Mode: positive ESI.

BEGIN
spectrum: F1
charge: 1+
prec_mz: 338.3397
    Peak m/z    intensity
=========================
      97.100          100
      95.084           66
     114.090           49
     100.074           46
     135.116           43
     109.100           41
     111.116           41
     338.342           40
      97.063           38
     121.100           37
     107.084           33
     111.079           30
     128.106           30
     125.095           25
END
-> [M+H]+ of FA 22:1 amide, C22H43NO; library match, given at the level the spectrum supports. Belongs to fatty acid amide. RT = 14.6 min.
Annotated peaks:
- 95.084: C7H11+
- 97.100: C7H13+
- 100.074: C5H10NO+
- 107.084: C8H11+
- 109.100: C8H13+
- 111.116: C8H15+
- 114.090: C6H12NO+
- 121.100: C9H13+
- 125.095: C8H13O+
- 128.106: C7H14NO+
- 135.116: C10H15+
- 338.342: precursor

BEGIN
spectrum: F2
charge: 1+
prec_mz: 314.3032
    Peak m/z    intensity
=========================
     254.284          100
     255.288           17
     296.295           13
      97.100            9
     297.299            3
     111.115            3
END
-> C19H40NO2+; most likely C19H39NO2 as [M+H]+. No structure assigned. Class: Carboxylic acids and derivatives. Confidence 0.99. RT = 12.4 min.
Structure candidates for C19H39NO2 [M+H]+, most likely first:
- CCCCCCCCCCCCCCC(O)C(C)NC(C)=O (in silico) 0.10
- not listed 0.90
Annotated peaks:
- 97.100: C7H13+
- 254.284: C17H36N+ (C2H4O2 lost)
- 296.295: C19H38NO+ (H2O lost)

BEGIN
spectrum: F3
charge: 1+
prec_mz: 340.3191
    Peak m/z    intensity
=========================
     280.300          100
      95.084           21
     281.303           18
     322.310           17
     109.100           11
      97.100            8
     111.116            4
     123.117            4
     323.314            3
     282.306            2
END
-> C21H42NO2+; most likely C21H41NO2 as [M+H]+. No structure assigned. Confidence 0.97. RT = 12.6 min.
Annotated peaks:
- 95.084: C7H11+
- 97.100: C7H13+
- 109.100: C8H13+
- 280.300: C19H38N+ (C2H4O2 lost)
- 322.310: C21H40NO+ (H2O lost)

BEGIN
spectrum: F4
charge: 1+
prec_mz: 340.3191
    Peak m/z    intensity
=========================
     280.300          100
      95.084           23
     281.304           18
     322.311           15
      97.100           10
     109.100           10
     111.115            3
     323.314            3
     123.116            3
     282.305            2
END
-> C21H42NO2+; most likely C21H41NO2 as [M+H]+. No structure assigned. Confidence 0.97. RT = 12.6 min.
Annotated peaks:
- 95.084: C7H11+
- 97.100: C7H13+
- 109.100: C8H13+
- 280.300: C19H38N+ (C2H4O2 lost)
- 322.311: C21H40NO+ (H2O lost)

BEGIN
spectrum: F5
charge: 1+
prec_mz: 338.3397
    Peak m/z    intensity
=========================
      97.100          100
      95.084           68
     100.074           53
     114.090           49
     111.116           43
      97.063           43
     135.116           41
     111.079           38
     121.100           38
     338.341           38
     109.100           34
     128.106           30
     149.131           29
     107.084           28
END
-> [M+H]+ of C22H43NO. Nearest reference: FA 22:1 amide; the fit is partial. RT = 14.5 min.
Annotated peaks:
- 95.084: C7H11+
- 97.100: C7H13+
- 100.074: C5H10NO+
- 107.084: C8H11+
- 109.100: C8H13+
- 111.116: C8H15+
- 114.090: C6H12NO+
- 121.100: C9H13+
- 128.106: C7H14NO+
- 135.116: C10H15+
- 149.131: C11H17+
- 338.341: precursor

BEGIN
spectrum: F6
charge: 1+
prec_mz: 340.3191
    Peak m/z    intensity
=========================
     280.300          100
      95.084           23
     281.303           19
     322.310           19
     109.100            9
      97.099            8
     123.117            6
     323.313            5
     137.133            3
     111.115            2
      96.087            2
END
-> C21H42NO2+; most likely C21H41NO2 as [M+H]+. No structure assigned. Confidence 0.97. RT = 12.7 min.
Annotated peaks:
- 95.084: C7H11+
- 97.099: C7H13+
- 109.100: C8H13+
- 123.117: C9H15+
- 280.300: C19H38N+ (C2H4O2 lost)
- 322.310: C21H40NO+ (H2O lost)

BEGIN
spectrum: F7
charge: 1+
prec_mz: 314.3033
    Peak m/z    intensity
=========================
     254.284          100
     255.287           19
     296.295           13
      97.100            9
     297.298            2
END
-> C19H40NO2+; most likely C19H39NO2 as [M+H]+. No structure assigned. Confidence 0.99. RT = 12.4 min.
Structure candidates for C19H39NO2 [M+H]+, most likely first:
- CCCCCCCCCCCCCCC(O)C(C)NC(C)=O (in silico) 0.10
- not listed 0.90
Annotated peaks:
- 97.100: C7H13+
- 254.284: C17H36N+ (C2H4O2 lost)
- 296.295: C19H38NO+ (H2O lost)

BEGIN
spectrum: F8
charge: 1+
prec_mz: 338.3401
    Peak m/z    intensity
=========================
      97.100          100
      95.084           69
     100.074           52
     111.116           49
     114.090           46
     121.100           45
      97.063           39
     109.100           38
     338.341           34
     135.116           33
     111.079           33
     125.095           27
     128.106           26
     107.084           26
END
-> Tentative: FA 22:1 amide (C22H43NO, [M+H]+). Belongs to fatty acid amide. RT = 14.5 min.
Annotated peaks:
- 95.084: C7H11+
- 97.100: C7H13+
- 100.074: C5H10NO+
- 107.084: C8H11+
- 109.100: C8H13+
- 111.116: C8H15+
- 114.090: C6H12NO+
- 121.100: C9H13+
- 125.095: C8H13O+
- 128.106: C7H14NO+
- 135.116: C10H15+
- 338.341: precursor

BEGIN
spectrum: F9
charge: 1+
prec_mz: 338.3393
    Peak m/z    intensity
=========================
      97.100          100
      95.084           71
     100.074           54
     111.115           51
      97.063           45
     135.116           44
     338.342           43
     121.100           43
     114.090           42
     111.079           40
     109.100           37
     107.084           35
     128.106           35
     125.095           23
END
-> Level 3: C22H43NO | [M+H]+ | FA 22:1 amide or isomer. The chain is known only by its carbons and double bonds. RT = 14.7 min.
Annotated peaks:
- 95.084: C7H11+
- 97.100: C7H13+
- 100.074: C5H10NO+
- 107.084: C8H11+
- 109.100: C8H13+
- 111.115: C8H15+
- 114.090: C6H12NO+
- 121.100: C9H13+
- 125.095: C8H13O+
- 128.106: C7H14NO+
- 135.116: C10H15+
- 338.342: precursor

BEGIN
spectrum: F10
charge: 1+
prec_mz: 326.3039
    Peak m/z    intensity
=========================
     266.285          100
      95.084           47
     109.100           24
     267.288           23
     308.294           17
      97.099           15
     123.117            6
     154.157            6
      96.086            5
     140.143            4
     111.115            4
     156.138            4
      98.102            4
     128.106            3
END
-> Ion formula probably C20H40NO2+. Confidence 0.79. RT = 12.2 min.
Annotated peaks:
- 95.084: C7H11+
- 97.099: C7H13+
- 109.100: C8H13+
- 123.117: C9H15+
- 140.143: C9H18N+
- 154.157: C10H20N+
- 266.285: C18H36N+ (C2H4O2 lost)
- 308.294: C20H38NO+ (H2O lost)

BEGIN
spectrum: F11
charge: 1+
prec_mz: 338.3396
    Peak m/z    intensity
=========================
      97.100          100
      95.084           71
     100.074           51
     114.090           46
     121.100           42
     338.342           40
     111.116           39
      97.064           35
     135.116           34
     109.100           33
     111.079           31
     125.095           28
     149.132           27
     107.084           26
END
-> Tentative: FA 22:1 amide (C22H43NO, [M+H]+). Class: fatty acid amide. RT = 14.7 min.
Annotated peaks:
- 95.084: C7H11+
- 97.100: C7H13+
- 100.074: C5H10NO+
- 107.084: C8H11+
- 109.100: C8H13+
- 111.116: C8H15+
- 114.090: C6H12NO+
- 121.100: C9H13+
- 125.095: C8H13O+
- 135.116: C10H15+
- 149.132: C11H17+
- 338.342: precursor

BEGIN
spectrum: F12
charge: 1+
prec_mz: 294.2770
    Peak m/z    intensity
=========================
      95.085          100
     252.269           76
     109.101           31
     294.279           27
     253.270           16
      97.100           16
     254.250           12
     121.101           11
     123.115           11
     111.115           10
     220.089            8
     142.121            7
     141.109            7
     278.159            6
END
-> Ion formula C19H36NO+; adduct and structure open. This ion alone may not settle the call. Confidence 0.92. RT = 11.6 min.
Annotated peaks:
- 95.085: C7H11+
- 97.100: C7H13+
- 109.101: C8H13+
- 111.115: C8H15+
- 121.101: C9H13+
- 123.115: C9H15+
- 142.121: C8H16NO+
- 252.269: C17H34N+ (C2H2O lost)
- 294.279: precursor

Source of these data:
Species: Photorhabdus or Xenorhabdus
Acquired on: impact
Preparation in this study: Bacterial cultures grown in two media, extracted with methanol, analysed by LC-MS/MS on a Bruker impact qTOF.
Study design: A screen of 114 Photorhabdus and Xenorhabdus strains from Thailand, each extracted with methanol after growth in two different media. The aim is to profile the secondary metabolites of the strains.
Extract: methanol
Material: bacterial culture extract
Method: Bruker impact qTOF LC-MS/MS
Project: PhotoXeno Thai screen
Tags: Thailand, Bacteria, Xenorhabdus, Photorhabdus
